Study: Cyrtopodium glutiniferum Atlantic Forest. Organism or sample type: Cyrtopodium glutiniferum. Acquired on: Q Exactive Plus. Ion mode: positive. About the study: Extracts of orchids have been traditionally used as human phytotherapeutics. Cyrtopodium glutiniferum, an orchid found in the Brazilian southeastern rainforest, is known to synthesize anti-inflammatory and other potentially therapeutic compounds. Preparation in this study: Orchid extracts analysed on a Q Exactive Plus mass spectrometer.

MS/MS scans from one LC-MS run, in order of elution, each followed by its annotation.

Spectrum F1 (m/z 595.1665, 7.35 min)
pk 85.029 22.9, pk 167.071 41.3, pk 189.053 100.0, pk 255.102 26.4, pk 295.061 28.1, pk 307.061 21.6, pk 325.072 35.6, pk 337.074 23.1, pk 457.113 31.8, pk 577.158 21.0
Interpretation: Best formula C27H21F3N8O5 as [M+H]+; not identified further.
Peaks: 85.029 C4H5O2+; 457.113 C25H15F2N4O3+; 577.158 C27H20F3N8O4+

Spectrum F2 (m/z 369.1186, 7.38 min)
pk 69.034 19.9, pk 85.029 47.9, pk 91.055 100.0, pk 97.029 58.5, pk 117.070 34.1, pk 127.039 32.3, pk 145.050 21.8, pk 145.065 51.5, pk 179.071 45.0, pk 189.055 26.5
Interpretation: Composition C17H21O9+; not identified further.
Peaks: 69.034 C4H5O+; 85.029 C4H5O2+; 91.055 C7H7+; 97.029 C5H5O2+; 117.070 C9H9+; 127.039 C6H7O3+; 145.050 C6H9O4+; 145.065 C10H9O+; 179.071 C10H11O3+; 189.055 C11H9O3+

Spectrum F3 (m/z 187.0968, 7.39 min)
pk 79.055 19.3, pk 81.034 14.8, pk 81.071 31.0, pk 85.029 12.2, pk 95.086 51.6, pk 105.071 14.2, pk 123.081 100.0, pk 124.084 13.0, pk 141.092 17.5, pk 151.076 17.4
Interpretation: Composition C9H15O4+; not identified further.
Peaks: 79.055 C6H7+; 81.034 C5H5O+; 81.071 C6H9+; 85.029 C4H5O2+; 95.086 C7H11+; 105.071 C8H9+; 123.081 C8H11O+; 141.092 C8H13O2+; 151.076 C9H11O2+

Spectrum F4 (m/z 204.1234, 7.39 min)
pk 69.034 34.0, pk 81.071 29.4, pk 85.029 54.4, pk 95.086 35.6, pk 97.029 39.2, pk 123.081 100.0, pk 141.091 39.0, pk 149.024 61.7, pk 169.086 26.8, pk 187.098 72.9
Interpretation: Composition C9H18NO4+; not identified further.
Peaks: 69.034 C4H5O+; 81.071 C6H9+; 85.029 C4H5O2+; 95.086 C7H11+; 97.029 C5H5O2+; 123.081 C8H11O+; 141.091 C8H13O2+; 169.086 C9H13O3+; 187.098 C9H15O4+

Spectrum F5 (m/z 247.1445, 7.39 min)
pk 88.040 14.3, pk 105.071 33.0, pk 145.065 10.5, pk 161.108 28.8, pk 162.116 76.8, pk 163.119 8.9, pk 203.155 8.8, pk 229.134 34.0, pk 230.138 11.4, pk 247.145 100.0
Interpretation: Composition C14H19N2O2+; not identified further.
Peaks: 88.040 C3H6NO2+; 105.071 C8H9+; 145.065 C10H9O+; 161.108 C10H13N2+; 162.116 C10H14N2+•; 203.155 C13H19N2+; 229.134 C14H17N2O+; 247.145 C14H19N2O2+ (precursor)

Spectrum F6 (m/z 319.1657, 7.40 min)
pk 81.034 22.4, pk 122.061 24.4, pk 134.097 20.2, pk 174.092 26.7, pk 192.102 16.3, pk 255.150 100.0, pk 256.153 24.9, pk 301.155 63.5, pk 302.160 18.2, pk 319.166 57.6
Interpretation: Likely formula C17H22N2O4 ([M+H]+, ion C17H23N2O4+).
Peaks: 81.034 C5H5O+; 122.061 C7H8NO+; 134.097 C9H12N+; 174.092 C11H12NO+; 192.102 C11H14NO2+; 255.150 C16H19N2O+; 319.166 C17H23N2O4+ (precursor)
Chance of each structure for C17H22N2O4 [M+H]+: O=Cc1ccc(CO)n1CCCCCn1c(C=O)ccc1CO (in silico): 0.11; CCc1c(Cc2[nH]c(C(=O)O)c(C)c2CC)[nH]c(C(=O)O)c1C: 0.03; something else: 0.86

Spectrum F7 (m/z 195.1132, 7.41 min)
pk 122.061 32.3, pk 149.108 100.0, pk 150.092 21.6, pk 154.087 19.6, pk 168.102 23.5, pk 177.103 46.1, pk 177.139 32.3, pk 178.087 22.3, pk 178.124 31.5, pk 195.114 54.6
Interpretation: Composition C10H15N2O2+; not identified further.
Peaks: 122.061 C7H8NO+; 149.108 C9H13N2+; 150.092 C9H12NO+; 154.087 C8H12NO2+; 168.102 C9H14NO2+; 177.103 C10H13N2O+; 178.087 C10H12NO2+; 195.114 C10H15N2O2+ (precursor)

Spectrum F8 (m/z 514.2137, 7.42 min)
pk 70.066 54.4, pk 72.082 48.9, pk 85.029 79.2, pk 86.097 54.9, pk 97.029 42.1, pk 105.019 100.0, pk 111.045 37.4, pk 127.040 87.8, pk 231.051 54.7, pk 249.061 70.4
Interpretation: Composition C20H36NO14+; not identified further.
Peaks: 85.029 C4H5O2+; 97.029 C5H5O2+; 105.019 C3H5O4+; 111.045 C6H7O2+; 127.040 C6H7O3+; 231.051 C9H11O7+; 249.061 C9H13O8+
